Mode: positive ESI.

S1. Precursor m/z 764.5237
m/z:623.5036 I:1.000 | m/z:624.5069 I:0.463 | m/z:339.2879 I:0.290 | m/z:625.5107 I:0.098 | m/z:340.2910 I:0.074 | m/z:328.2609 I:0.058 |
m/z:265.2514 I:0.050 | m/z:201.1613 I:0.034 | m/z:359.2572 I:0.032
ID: phosphatidylethanolamine; PE 38:6; C43H74NO8P; [M+H]+. Only the total of carbons and double bonds is known. tR 11.0 min.
Fragment ions: 265.2514 C18H33O+; 328.2609 C22H34NO+; 339.2879 C21H39O3+

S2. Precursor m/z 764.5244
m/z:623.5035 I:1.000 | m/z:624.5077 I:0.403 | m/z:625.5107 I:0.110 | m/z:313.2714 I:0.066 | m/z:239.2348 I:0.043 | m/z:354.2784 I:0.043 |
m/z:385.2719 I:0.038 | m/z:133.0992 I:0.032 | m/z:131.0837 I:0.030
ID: Lipid: PE 38:6 (C43H74NO8P, [M+H]+). tR 13.0 min.
Fragment ions: 239.2348 C16H31O+; 313.2714 C19H37O3+; 354.2784 C24H36NO+

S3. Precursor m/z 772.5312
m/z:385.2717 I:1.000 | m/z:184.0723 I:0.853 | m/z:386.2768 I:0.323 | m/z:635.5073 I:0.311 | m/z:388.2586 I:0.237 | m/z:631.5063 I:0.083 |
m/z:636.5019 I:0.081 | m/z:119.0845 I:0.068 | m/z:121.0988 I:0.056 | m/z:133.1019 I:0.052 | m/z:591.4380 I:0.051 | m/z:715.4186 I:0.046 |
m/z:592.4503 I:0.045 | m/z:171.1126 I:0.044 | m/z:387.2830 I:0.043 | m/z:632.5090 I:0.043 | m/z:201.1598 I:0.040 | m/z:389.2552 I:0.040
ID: Ion formula C45H75NO7P+; adduct and structure open. Likely class: Glycerophospholipids. Confidence 0.97. tR 10.8 min.
Fragment ions: 119.0845 C9H11+; 121.0988 C9H13+; 385.2717 C25H37O3+; 631.5063 C43H67O3+; 632.5090 C39H71NO3P+; 635.5073 C39H72O4P+

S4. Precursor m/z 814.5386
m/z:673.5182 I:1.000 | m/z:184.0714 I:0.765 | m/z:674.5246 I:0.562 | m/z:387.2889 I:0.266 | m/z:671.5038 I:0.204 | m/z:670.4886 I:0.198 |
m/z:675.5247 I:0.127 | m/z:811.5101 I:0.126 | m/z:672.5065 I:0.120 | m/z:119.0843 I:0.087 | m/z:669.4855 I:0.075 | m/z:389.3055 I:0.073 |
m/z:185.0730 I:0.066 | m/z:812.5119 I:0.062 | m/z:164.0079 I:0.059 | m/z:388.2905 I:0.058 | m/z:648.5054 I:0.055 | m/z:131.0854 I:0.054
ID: Ion formula C47H77NO8P+; adduct and structure open. Likely class: Glycerophospholipids. Confidence 0.99. tR 10.5 min.
Fragment ions: 119.0843 C9H11+; 131.0854 C10H11+; 669.4855 C45H65O4+; 670.4886 C41H69NO4P+; 672.5065 C41H71NO4P+; 673.5182 C45H69O4+

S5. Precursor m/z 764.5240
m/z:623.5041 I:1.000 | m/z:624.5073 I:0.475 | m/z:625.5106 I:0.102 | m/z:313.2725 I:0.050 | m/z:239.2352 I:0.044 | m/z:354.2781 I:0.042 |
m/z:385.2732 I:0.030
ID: [M+H]+ of PE 38:6, C43H74NO8P (rule-based lipid annotation). tR 13.1 min.
Fragment ions: 239.2352 C16H31O+; 313.2725 C19H37O3+; 354.2781 C24H36NO+

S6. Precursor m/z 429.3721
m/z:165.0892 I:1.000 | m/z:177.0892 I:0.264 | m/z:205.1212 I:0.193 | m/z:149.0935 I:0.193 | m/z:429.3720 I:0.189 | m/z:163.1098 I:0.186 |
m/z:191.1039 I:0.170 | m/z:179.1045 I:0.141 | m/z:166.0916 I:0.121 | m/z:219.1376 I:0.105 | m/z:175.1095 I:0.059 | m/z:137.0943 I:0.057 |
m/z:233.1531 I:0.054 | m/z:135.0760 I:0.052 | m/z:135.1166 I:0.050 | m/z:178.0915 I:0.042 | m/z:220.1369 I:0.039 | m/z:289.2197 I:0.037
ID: Ion formula C29H49O2+; adduct and structure open. Likely class: Prenol lipids. Confidence 0.99. tR 10.5 min.
Fragment ions: 135.1166 C10H15+; 137.0943 C9H13O+; 149.0935 C10H13O+; 163.1098 C11H15O+; 165.0892 C10H13O2+; 175.1095 C12H15O+; 177.0892 C11H13O2+; 179.1045 C11H15O2+; 191.1039 C12H15O2+; 205.1212 C13H17O2+; 219.1376 C14H19O2+; 233.1531 C15H21O2+; 429.3720 C29H49O2+ precursor

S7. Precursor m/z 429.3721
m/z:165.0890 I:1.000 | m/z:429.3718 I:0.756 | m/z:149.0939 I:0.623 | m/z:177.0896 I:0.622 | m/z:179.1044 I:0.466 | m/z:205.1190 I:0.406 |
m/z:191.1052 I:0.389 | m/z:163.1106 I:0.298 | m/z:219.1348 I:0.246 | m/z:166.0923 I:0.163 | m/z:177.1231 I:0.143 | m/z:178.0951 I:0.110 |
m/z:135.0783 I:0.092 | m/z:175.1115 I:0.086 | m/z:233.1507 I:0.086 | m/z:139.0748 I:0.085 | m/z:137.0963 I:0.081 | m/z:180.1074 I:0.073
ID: Ion formula C29H49O2+; adduct and structure open. Likely class: Prenol lipids. Confidence 0.98. tR 10.5 min.
Candidates for C29H48O2 [M+H]+, with the chance of each: Cc1c(C)c2c(c(C)c1O)CCC(C)(C=CCC(C)CCCC(C)CCCC(C)C)O2 (26%); something else (74%)
Fragment ions: 135.0783 C9H11O+; 139.0748 C8H11O2+; 149.0939 C10H13O+; 163.1106 C11H15O+; 165.0890 C10H13O2+; 175.1115 C12H15O+; 177.0896 C11H13O2+; 179.1044 C11H15O2+; 191.1052 C12H15O2+; 205.1190 C13H17O2+; 219.1348 C14H19O2+; 233.1507 C15H21O2+; 429.3718 C29H49O2+ precursor

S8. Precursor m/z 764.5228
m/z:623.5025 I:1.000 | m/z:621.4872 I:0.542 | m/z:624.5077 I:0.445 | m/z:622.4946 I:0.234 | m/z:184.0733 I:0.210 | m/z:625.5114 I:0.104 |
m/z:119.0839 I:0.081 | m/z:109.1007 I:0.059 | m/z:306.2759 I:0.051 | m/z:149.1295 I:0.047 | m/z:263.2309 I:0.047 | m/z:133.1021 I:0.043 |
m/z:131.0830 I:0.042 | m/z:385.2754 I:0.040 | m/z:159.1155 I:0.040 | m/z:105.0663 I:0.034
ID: Ion formula C43H75NO8P+; adduct and structure open. Likely class: Glycerophospholipids. Confidence 0.99. tR 10.5 min.
Fragment ions: 109.1007 C8H13+; 119.0839 C9H11+; 306.2759 C20H36NO+; 621.4872 C41H65O4+; 623.5025 C41H67O4+

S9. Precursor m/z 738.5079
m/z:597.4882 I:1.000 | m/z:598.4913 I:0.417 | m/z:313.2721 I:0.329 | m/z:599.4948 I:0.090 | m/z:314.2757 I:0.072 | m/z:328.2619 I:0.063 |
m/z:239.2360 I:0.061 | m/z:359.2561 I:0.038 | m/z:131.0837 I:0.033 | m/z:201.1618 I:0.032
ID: Level 3: PE 36:5 | C41H72NO8P | [M+H]+. Only the total of carbons and double bonds is known. tR 10.8 min.
Fragment ions: 239.2360 C16H31O+; 313.2721 C19H37O3+; 328.2619 C22H34NO+

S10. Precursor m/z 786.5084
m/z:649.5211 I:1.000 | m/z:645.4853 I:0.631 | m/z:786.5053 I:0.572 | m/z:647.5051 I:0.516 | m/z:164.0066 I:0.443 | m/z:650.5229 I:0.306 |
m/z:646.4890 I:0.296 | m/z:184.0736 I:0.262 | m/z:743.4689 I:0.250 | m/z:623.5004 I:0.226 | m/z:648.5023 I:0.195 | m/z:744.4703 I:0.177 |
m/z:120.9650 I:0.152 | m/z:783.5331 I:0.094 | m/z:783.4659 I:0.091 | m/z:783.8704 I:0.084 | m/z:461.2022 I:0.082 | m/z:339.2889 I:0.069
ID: The ion is best explained as C45H73NO8P+. tR 11.0 min.
Fragment ions: 461.2022 C25H34O6P+; 623.5004 C41H67O4+; 645.4853 C43H65O4+; 786.5053 C45H73NO8P+ precursor

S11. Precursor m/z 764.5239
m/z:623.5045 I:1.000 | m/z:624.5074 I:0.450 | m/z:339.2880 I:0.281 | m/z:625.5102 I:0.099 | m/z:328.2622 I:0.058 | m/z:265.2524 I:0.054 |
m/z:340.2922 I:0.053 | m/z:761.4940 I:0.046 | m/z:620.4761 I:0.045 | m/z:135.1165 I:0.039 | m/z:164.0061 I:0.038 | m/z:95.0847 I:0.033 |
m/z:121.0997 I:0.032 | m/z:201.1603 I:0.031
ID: phosphatidylethanolamine; PE 38:6; C43H74NO8P; [M+H]+. tR 11.0 min.
Fragment ions: 265.2524 C18H33O+; 328.2622 C22H34NO+; 339.2880 C21H39O3+; 620.4761 C37H67NO4P+

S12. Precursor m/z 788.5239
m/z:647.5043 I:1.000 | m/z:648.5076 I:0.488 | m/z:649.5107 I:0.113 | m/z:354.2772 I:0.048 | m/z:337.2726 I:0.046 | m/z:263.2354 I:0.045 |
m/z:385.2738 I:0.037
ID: Lipid: PE 40:8 (C45H74NO8P, [M+H]+). tR 10.4 min.
Fragment ions: 263.2354 C18H31O+; 337.2726 C21H37O3+; 354.2772 C24H36NO+

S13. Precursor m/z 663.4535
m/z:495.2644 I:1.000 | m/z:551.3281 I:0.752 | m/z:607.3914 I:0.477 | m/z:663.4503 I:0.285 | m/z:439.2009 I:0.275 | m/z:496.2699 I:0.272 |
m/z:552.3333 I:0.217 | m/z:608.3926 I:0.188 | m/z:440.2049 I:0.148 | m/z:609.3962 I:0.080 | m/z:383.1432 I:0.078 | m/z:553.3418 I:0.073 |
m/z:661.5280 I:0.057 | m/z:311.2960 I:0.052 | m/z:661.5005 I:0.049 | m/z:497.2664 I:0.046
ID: C42H63O4P, seen as [M+H]+. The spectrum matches Tris(2,4-di-tert-butylphenyl)phosphate, CC(C)(C)c1ccc(OP(=O)(Oc2ccc(C(C)(C)C)cc2C(C)(C)C)Oc2ccc(C(C)(C)C)cc2C(C)(C)C)c(C(C)(C)C)c1 (MSI level 2). (Organic acids and derivatives / Organic phosphoric acids and derivatives). tR 11.7 min.
Fragment ions: 439.2009 C26H32O4P+; 495.2644 C30H40O4P+; 551.3281 C34H48O4P+; 663.4503 C42H64O4P+ precursor

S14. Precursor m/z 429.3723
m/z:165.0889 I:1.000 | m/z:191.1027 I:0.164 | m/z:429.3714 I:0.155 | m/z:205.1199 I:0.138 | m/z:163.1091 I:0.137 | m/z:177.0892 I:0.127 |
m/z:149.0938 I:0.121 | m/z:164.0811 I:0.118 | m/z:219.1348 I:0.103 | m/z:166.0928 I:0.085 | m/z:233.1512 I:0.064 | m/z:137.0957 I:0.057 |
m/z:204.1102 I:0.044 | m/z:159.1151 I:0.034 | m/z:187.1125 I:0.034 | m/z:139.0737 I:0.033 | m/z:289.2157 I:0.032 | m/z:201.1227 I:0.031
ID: Ion formula C29H49O2+; adduct and structure open. Likely class: Prenol lipids. Confidence 0.98. tR 11.1 min.
Candidates for C29H48O2 [M+H]+, with the chance of each: Cc1c(C)c2c(c(C)c1O)CCC(C)(C=CCC(C)CCCC(C)CCCC(C)C)O2 (26%); something else (74%)
Fragment ions: 137.0957 C9H13O+; 149.0938 C10H13O+; 163.1091 C11H15O+; 165.0889 C10H13O2+; 177.0892 C11H13O2+; 205.1199 C13H17O2+; 219.1348 C14H19O2+; 233.1512 C15H21O2+; 429.3714 C29H49O2+ precursor

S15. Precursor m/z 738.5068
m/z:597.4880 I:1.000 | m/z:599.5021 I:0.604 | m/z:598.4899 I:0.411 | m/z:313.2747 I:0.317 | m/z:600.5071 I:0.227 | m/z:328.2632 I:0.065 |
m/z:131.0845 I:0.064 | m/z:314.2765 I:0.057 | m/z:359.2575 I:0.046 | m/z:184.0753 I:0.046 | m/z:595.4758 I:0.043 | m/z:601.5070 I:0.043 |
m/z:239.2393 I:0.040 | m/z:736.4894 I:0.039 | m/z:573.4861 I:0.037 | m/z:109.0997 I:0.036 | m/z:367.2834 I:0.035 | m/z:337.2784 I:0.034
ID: PE 36:5, C41H72NO8P, [M+H]+; phosphatidylethanolamine by its class-specific fragments. tR 13.1 min.
Fragment ions: 131.0845 C10H11+; 328.2632 C22H34NO+; 599.5021 C39H67O4+

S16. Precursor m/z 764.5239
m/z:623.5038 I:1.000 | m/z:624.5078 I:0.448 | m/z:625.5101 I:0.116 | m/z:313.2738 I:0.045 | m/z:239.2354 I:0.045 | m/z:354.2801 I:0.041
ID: [M+H]+ of PE 38:6, C43H74NO8P (rule-based lipid annotation). tR 13.1 min.
Fragment ions: 239.2354 C16H31O+

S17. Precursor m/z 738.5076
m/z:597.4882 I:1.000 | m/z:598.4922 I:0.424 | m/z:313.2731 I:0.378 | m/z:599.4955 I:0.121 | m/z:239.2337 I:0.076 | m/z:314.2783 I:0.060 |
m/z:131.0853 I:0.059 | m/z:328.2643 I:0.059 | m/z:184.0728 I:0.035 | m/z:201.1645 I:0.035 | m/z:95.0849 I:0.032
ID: Level 3: PE 36:5 | C41H72NO8P | [M+H]+. tR 10.7 min.
Fragment ions: 131.0853 C10H11+; 239.2337 C16H31O+

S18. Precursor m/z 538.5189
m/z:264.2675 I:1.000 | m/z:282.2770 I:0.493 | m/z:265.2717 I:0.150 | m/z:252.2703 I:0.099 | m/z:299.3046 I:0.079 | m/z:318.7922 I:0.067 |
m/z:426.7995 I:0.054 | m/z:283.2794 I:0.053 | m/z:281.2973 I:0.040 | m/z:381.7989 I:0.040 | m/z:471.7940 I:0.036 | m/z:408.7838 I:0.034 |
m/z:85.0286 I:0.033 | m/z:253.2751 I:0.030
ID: Head-group and chain ions give ceramide: Cer 18:1;O2/16:0, C34H67NO3, [M+H]+. tR 11.4 min.
Fragment ions: 264.2675 C18H34N+; 282.2770 C18H36NO+

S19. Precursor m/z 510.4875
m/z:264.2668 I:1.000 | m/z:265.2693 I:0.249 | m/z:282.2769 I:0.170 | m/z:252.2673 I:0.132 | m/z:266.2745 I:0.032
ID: Cer 18:1;O2/14:0, C32H63NO3, [M+H]+; ceramide by its class-specific fragments. tR 10.8 min.
Fragment ions: 252.2673 C17H34N+; 264.2668 C18H34N+; 282.2769 C18H36NO+

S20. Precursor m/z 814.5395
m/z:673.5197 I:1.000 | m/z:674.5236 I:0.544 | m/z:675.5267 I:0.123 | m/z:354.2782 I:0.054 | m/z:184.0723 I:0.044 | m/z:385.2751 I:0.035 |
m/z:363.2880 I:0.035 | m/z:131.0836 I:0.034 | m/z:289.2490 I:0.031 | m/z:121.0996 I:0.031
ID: Fragments are those of a phosphatidylethanolamine. Mass fits PE 42:9, C47H76NO8P, as [M+H]+. tR 10.6 min.
Fragment ions: 354.2782 C24H36NO+; 674.5236 C41H73NO4P+

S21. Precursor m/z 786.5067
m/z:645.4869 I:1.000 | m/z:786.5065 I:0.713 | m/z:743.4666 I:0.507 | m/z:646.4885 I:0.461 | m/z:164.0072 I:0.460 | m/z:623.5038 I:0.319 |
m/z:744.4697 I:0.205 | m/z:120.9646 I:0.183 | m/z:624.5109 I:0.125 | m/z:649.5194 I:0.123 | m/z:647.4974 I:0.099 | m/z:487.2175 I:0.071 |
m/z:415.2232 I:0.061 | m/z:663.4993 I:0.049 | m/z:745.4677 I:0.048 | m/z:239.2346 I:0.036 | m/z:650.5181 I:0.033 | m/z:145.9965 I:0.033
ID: PE 40:9, C45H72NO8P, [M+H]+; phosphatidylethanolamine by its class-specific fragments. tR 13.1 min.
Fragment ions: 487.2175 C27H36O6P+; 645.4869 C43H65O4+; 647.4974 C43H67O4+; 745.4677 C43H70O8P+ (loss of C2H3N); 786.5065 C45H73NO8P+ precursor

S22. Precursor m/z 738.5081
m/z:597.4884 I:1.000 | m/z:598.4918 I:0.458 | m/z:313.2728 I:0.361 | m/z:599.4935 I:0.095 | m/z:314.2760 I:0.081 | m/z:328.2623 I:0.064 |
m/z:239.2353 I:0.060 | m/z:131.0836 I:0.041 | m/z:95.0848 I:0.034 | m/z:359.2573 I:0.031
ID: PE 36:5, C41H72NO8P, [M+H]+; phosphatidylethanolamine by its class-specific fragments. Sum composition; the individual chains are not resolved. tR 10.8 min.
Fragment ions: 131.0836 C10H11+; 239.2353 C16H31O+; 313.2728 C19H37O3+; 328.2623 C22H34NO+

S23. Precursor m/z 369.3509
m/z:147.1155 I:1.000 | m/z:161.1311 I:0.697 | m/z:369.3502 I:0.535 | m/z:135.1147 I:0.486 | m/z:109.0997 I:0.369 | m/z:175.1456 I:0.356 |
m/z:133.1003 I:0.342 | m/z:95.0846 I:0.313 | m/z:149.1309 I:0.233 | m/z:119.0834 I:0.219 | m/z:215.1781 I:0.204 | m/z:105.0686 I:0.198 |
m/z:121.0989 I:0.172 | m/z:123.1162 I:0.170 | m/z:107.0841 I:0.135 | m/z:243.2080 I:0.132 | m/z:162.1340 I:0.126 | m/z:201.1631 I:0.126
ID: Ion formula C27H45+; adduct and structure open. Likely class: Steroids and steroid derivatives. Confidence 1.00. tR 11.0 min.
Fragment ions: 95.0846 C7H11+; 105.0686 C8H9+; 107.0841 C8H11+; 109.0997 C8H13+; 119.0834 C9H11+; 121.0989 C9H13+; 123.1162 C9H15+; 133.1003 C10H13+; 135.1147 C10H15+; 147.1155 C11H15+; 149.1309 C11H17+; 161.1311 C12H17+; 175.1456 C13H19+; 201.1631 C15H21+; 215.1781 C16H23+; 243.2080 C18H27+; 369.3502 C27H45+ precursor

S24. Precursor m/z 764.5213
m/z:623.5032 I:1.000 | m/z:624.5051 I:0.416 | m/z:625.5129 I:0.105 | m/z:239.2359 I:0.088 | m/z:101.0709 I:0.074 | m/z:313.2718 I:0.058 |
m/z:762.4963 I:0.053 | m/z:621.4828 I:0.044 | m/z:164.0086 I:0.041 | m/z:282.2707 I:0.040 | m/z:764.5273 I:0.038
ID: Level 3: PE 38:6 | C43H74NO8P | [M+H]+. tR 13.0 min.
Fragment ions: 164.0086 C4H7NO4P+; 239.2359 C16H31O+; 313.2718 C19H37O3+; 625.5129 C41H69O4+

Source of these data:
Source given for the study: food metagenome
MS platform: maXis
Study design: Untargeted LC-MS/MS metabolomics of a plate of diverse food items from the Global FoodOmics project. Samples are different foods extracted with ethanol, with solvent blanks and standard mixes run between them.
Preparation in this study: Standard ethanol extraction of food; C18 reversed-phase UHPLC; Bruker maXis Impact qTOF, positive polarity LC-MS/MS.
Sample metadata: extract: ethanol; material: salmon w/o spice; method: C18 UHPLC, positive mode, maXis Impact
Data set: GFOP - Food - plate25 complex mixed
